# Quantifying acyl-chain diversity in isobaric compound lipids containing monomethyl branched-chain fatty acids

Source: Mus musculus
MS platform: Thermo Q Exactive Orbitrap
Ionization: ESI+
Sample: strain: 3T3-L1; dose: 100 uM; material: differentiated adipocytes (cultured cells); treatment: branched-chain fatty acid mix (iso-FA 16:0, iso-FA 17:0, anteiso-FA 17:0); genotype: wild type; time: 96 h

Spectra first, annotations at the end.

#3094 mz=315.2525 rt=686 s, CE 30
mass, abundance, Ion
67.0545, 80, C5H7+
69.0698, 96, C5H9+
73.0709, 68, 
81.0696, 187, C6H9+
97.1010, 88, C7H13+
121.1005, 424, C9H13+
139.1112, 891, C9H15O+
149.0958, 93, C10H13O+
185.1174, 152, C10H17O3+
203.1277, 1000, C10H19O4+
211.1751, 72, 
259.1904, 186, C14H27O4+ (piece *OC(=O)CCCCCCCCC(=O)OCCCC)
#3107 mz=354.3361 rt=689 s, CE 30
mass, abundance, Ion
57.0699, 263, C4H9+
69.0696, 832, C5H9+
71.0854, 338, C5H11+
81.0698, 680, C6H9+
83.0853, 1000, C6H11+
95.0853, 735, C7H11+
97.1010, 889, C7H13+
103.0754, 356, C5H11O2+
109.1010, 405, C8H13+
111.1165, 277, C8H15+
123.1178, 367, 
177.1627, 262, C13H21+
319.2953, 359, 
#3115 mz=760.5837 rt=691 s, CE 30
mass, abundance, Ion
86.0966, 56, C5H12N+
93.9446, 49, 
109.1357, 51, 
179.0460, 61, C6H12O4P+
184.0728, 1000, C5H15NO4P+
354.8152, 65, 
642.6547, 64, 
#3124 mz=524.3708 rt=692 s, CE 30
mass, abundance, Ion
60.0809, 39, 
86.0962, 139, C5H12N+
92.0090, 51, 
104.1067, 700, C5H14NO+
124.9993, 44, C2H6O4P+
184.0730, 1000, C5H15NO4P+
341.3060, 33, 
444.3748, 26, 
484.1214, 28, 
506.3607, 94, C26H53NO6P+ (H2O lost)
524.3712, 112, C26H55NO7P+ precursor
#3126 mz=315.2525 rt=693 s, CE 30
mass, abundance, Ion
66.9618, 67, 
69.0701, 99, C5H9+
81.0696, 91, C6H9+
85.0430, 68, 
97.0648, 104, C6H9O+
121.1008, 521, C9H13+
131.0855, 88, C10H11+
133.9438, 75, 
139.1113, 1000, C9H15O+
157.1228, 167, C9H17O2+ (piece *CCCCC(=O)OCCCC)
185.1173, 162, C10H17O3+
203.1273, 979, C10H19O4+
256.0611, 90, 
259.1905, 201, C14H27O4+ (piece *OC(=O)CCCCCCCCC(=O)OCCCC)
#3139 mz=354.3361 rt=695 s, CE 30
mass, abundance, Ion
55.0543, 545, C4H7+
57.0701, 551, C4H9+
59.9554, 303, 
67.0542, 357, C5H7+
69.0699, 590, C5H9+
71.0853, 674, C5H11+
81.0695, 643, C6H9+
83.0853, 893, C6H11+
92.0086, 343, 
95.0853, 947, C7H11+
96.9071, 310, 
97.1011, 1000, C7H13+
103.0749, 307, C5H11O2+
109.1010, 873, C8H13+
111.1166, 738, C8H15+
121.1006, 410, C9H13+
123.1162, 378, C9H15+
161.1324, 451, C12H17+
174.1516, 343, 
272.0678, 355, 
319.2979, 708, C22H39O+ (H2O + NH3 lost)
#3237 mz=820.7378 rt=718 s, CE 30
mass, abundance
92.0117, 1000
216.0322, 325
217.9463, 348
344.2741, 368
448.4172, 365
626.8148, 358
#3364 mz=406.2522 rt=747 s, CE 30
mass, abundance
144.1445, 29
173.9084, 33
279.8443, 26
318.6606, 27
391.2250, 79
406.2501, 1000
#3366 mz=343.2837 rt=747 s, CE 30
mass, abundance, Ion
69.0701, 93, C5H9+
77.0666, 64, 
83.0853, 130, C6H11+
107.0857, 68, C8H11+
111.0811, 67, C7H11O+
121.1007, 90, C9H13+
142.8989, 61, 
149.1322, 736, C11H17+
159.1166, 146, C12H15+
166.0656, 62, 
167.1303, 72, 
167.1429, 429, C11H19O+
195.1376, 103, 
231.1584, 1000, C12H23O4+
250.9332, 70, 
287.2180, 79, 
#3393 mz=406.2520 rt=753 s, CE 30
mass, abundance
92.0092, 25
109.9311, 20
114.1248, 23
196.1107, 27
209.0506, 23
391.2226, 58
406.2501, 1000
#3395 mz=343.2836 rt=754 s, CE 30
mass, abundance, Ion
67.0542, 75, C5H7+
69.0696, 86, C5H9+
70.9779, 56, 
77.0779, 52, 
81.0696, 125, C6H9+
83.0852, 64, C6H11+
88.9743, 56, 
93.0700, 84, C7H9+
95.0853, 112, C7H11+
99.9742, 62, 
111.0801, 74, C7H11O+
149.1320, 587, C11H17+
159.1161, 135, C12H15+
167.1430, 403, C11H19O+
177.1268, 120, C12H17O+
185.8966, 62, 
188.2342, 58, 
195.1367, 77, 
213.1474, 85, C12H21O3+
224.0752, 57, 
231.1585, 1000, C12H23O4+
280.1111, 72, 
#3454 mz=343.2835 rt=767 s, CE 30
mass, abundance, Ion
69.0701, 90, C5H9+
81.0700, 95, C6H9+
92.0066, 90, 
92.0113, 89, 
93.0699, 100, C7H9+
95.0854, 104, C7H11+
127.0858, 97, 
149.1324, 565, C11H17+
159.1170, 140, C12H15+
167.1428, 416, C11H19O+
231.1582, 1000, C12H23O4+
#3576 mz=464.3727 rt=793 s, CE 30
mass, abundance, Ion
57.0699, 37, 
74.0961, 1000, C4H12N+
78.9212, 23, 
78.9895, 21, 
102.1277, 36, 
134.8433, 25, 
149.0232, 33, 
#3659 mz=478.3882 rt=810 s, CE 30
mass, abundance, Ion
71.0852, 32, 
88.1118, 1000, C5H14N+
92.0099, 23, 
102.1272, 33, 
301.9538, 22, 
#3691 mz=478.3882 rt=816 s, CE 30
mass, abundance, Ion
71.0855, 32, 
88.1118, 1000, C5H14N+
#3701 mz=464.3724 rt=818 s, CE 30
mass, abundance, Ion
57.0699, 36, 
74.0961, 1000, C4H12N+
149.0232, 25, 
#3713 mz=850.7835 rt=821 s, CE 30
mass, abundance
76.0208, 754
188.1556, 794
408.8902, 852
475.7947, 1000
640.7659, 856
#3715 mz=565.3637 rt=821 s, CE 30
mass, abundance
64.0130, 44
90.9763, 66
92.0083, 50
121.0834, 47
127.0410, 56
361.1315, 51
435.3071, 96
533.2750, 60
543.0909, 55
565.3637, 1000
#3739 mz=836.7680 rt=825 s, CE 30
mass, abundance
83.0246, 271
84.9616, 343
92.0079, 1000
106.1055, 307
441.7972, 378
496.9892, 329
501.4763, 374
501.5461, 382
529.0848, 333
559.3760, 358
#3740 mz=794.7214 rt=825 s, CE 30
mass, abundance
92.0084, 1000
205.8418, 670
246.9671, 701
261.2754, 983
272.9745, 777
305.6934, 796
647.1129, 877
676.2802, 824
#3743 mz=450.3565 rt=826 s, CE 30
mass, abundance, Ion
60.0808, 1000, C3H10N+
88.1118, 66, C5H14N+
92.0104, 26, 
108.8702, 20, 
120.9846, 23, 
149.0231, 60, C8H5O3+
167.0331, 24, 
220.1897, 26, 
#3750 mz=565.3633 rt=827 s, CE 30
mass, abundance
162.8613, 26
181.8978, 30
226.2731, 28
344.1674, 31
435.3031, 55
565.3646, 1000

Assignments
3094 (315.2525): C18H34O4, seen as [M+H]+. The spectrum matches Dibutyl sebacate, CCCCOC(=O)CCCCCCCCC(=O)OCCCC (MSI level 2).
3107 (354.3361): Ion formula C22H44NO2+; adduct and structure open. (p = 0.99)
3115 (760.5837): Lipid: PC 34:1 (C42H82NO8P, [M+H]+).
3124 (524.3708): Fragments are those of a lysophosphatidylcholine. Mass fits LPC 18:0, C26H54NO7P, as [M+H]+.
3126 (315.2525): Level 2: Dibutyl sebacate | C18H34O4 | [M+H]+ | CCCCOC(=O)CCCCCCCCC(=O)OCCCC. Belongs to Lipids and lipid-like molecules / Fatty Acyls.
3139 (354.3361): Ion formula C22H44NO2+; adduct and structure open. (p = 0.99)
3237 (820.7378): No confident match or formula.
3364 (406.2522): Unassigned.
3366 (343.2837): C20H39O4+; most likely C20H38O4 as [M+H]+. No structure assigned. Likely class: Fatty Acyls. (p = 0.97).
Structure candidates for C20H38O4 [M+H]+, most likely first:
- dibutyl dodecanedioate, CCCCOC(=O)CCCCCCCCCCC(=O)OCCCC 0.24
- bis(2-methylpropyl) dodecanedioate, CC(C)COC(=O)CCCCCCCCCCC(=O)OCC(C)C 0.06
- not listed 0.70
3393 (406.2520): Unknown.
3395 (343.2836): Level 3: related to the [M+H]+ ion of Dibutyl sebacate, CCCCOC(=O)CCCCCCCCC(=O)OCCCC, with +C2H4 (+28.0313 Da). Formula C20H38O4, [M+H]+. Treat the relationship as a lead only.
3454 (343.2835): C20H39O4+; most likely C20H38O4 as [M+H]+. No structure assigned. Likely class: Fatty Acyls. (p = 0.97).
Structure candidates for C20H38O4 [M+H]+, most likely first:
- dibutyl dodecanedioate, CCCCOC(=O)CCCCCCCCCCC(=O)OCCCC 0.24
- bis(2-methylpropyl) dodecanedioate, CC(C)COC(=O)CCCCCCCCCCC(=O)OCC(C)C 0.06
- not listed 0.70
3576 (464.3727): Ion formula probably C28H50NO4+.
3659 (478.3882): Ion formula probably C29H52NO4+. Likely class: Steroids and steroid derivatives. (p = 0.82)
3691 (478.3882): Ion formula probably C29H52NO4+. (p = 0.74)
3701 (464.3724): Ion formula probably C28H50NO4+.
3713 (850.7835): No annotation.
3715 (565.3637): No confident match or formula.
3739 (836.7680): Unassigned.
3740 (794.7214): No confident match or formula.
3743 (450.3565): Ion formula C27H48NO4+; adduct and structure open.
3750 (565.3633): No annotation.
